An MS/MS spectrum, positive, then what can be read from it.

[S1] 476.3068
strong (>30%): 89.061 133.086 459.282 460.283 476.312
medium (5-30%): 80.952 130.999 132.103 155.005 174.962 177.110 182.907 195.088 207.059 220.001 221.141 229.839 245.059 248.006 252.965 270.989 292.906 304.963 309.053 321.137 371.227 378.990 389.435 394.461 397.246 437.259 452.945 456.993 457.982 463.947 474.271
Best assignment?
C20H42O11, seen as [M+NH4]+; assigned to decaethylene glycol, OCCOCCOCCOCCOCCOCCOCCOCCOCCOCCO. Retention 244 s.
Chance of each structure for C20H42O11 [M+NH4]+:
- decaethylene glycol, OCCOCCOCCOCCOCCOCCOCCOCCOCCOCCO (100%)
- not listed (0%)
Fragment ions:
- 459.282: C20H43O11+ loss of NH3
- 371.227: C16H35O9+ (piece *OCCOCCOCCOCCOCCOCCOCCOCCO)
- 133.086: C6H13O3+ (piece *CCOCCOCCO)

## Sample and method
Organism: Mus musculus
Acquired on: maXis 4G
Preparation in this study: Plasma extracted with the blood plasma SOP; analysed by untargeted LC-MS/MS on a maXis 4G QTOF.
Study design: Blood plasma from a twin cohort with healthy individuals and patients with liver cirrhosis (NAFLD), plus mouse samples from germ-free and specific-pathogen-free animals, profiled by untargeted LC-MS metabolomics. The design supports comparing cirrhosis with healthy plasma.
Run details: group: germ-free mouse
Dataset: Nobel twin study blood plasma
Keywords: blood, serum, twins, NAFLD, Cirrhosis
